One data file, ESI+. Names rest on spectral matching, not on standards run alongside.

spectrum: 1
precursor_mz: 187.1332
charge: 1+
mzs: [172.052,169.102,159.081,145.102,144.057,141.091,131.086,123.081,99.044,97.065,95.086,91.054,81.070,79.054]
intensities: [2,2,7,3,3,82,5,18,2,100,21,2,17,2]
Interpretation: C10H19O3+; most likely C10H18O3 as [M+H]+. No structure assigned. (p = 0.94). Elutes at 164 s.
Structure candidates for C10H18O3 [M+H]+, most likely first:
- ethyl 3-(oxan-3-yl)propanoate, CCOC(=O)CCC1CCCOC1, p=0.09
- ethyl 2-(2-methyloxan-4-yl)acetate, CCOC(=O)CC1CCOC(C)C1, p=0.04
- not listed, p=0.87

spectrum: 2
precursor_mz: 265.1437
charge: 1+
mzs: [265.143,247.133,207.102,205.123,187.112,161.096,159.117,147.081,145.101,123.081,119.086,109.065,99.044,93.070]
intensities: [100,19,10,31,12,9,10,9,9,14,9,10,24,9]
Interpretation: Main product ions: 205.123 C13H17O2+, 99.044 C5H7O2+. Composition C15H21O4+; not identified further. (p = 1.00). Elutes at 169 s.

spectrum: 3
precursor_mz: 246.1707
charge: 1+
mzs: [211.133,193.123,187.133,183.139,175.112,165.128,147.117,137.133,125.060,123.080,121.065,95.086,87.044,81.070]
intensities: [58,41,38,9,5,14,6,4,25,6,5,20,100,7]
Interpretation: Composition C12H24NO4+; not identified further. (p = 1.00). Elutes at 168 s.

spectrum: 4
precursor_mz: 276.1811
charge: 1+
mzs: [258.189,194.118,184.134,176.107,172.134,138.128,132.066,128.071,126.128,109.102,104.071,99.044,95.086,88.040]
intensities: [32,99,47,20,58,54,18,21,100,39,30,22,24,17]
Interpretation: Ion formula probably C13H26NO5+. (p = 0.56). Elutes at 166 s.

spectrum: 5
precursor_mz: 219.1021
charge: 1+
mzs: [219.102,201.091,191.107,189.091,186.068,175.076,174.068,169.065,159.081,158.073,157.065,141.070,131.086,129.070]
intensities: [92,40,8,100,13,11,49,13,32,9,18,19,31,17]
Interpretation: Composition C13H15O3+; not identified further. (p = 1.00). Elutes at 163 s.

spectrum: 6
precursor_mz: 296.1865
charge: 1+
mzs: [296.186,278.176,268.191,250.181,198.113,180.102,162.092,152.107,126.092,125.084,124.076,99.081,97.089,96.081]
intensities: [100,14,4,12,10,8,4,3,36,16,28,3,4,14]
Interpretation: Composition C16H26NO4+; not identified further. (p = 0.99). Elutes at 167 s.

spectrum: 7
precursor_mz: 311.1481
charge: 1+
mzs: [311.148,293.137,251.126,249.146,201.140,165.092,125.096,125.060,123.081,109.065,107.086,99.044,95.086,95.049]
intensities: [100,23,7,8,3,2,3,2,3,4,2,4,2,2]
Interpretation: Assigned ions: 293.137 C14H22NaO5+, 251.126 C12H20NaO4+, 249.146 C13H22NaO3+, 99.044 C5H7O2+. C14H24NaO6+; most likely C14H24O6 as [M+Na]+. No structure assigned. (p = 0.95). Elutes at 166 s.
Structure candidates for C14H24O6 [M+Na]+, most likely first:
- 3,10-dihydroxy-4,9-dimethyldodec-6-enedioic acid, CC(CC=CCC(C)C(O)CC(=O)O)C(O)CC(=O)O, p=0.27
- not listed, p=0.73

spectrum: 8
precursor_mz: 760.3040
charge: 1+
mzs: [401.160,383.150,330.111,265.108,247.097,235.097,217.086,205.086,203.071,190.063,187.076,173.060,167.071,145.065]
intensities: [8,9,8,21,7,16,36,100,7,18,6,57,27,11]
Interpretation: Assigned ions: 205.086 C12H13O3+, 173.060 C11H9O2+. Neutral formula C34H46O18 ([M+NH4]+); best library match Eleutheroside E, SMILES COc1cc(C2OCC3C(c4cc(OC)c(OC5OC(CO)C(O)C(O)C5O)c(OC)c4)OCC23)cc(OC)c1OC1OC(CO)C(O)C(O)C1O. Isomers are not excluded. Compound class: Lignans, neolignans and related compounds > Lignan glycosides. Elutes at 162 s.

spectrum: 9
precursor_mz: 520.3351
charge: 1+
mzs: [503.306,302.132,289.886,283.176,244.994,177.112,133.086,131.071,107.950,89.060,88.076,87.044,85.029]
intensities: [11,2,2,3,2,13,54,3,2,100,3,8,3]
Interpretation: Peaks explained: 177.112 C8H17O4+, 89.060 C4H9O2+. Putatively undecaethylene glycol (C22H46O12, [M+NH4]+): OCCOCCOCCOCCOCCOCCOCCOCCOCCOCCOCCO. Class: Organic oxygen compounds / Organooxygen compounds. Elutes at 167 s.

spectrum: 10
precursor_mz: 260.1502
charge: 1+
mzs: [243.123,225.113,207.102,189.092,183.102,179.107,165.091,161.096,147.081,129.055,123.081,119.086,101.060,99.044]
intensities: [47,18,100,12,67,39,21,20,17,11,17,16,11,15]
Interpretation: C12H22NO5+; most likely C12H18O5 as [M+NH4]+. No structure assigned. (p = 0.99). Elutes at 168 s.
Structure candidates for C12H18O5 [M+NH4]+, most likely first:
- O=C(O)CC1CCC2OC3CC2(CCC3O)O1, p=0.09
- 8-hydroxy-2,7-dimethyldeca-2,4-dienedioic acid, CC(=CC=CCC(C)C(O)CC(=O)O)C(=O)O, p=0.04
- not listed, p=0.87

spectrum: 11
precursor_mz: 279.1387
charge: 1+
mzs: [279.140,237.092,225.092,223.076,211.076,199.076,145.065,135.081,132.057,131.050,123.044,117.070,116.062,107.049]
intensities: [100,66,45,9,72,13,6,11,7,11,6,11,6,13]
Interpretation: Peaks explained: 237.092 C16H13O2+, 211.076 C14H11O2+. Composition C19H19O2+; not identified further. (p = 0.99). Elutes at 165 s.

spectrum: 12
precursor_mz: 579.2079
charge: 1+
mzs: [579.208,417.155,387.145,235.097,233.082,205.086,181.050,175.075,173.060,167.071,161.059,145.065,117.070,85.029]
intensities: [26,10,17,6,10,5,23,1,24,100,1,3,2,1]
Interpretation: Composition C28H35O13+; not identified further. Likely class: Lignan glycosides. (p = 1.00). Elutes at 164 s.

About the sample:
Study organism: Homo sapiens
Instrument: Q Exactive
This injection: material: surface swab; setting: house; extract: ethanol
Data set: Homechem LCMS data
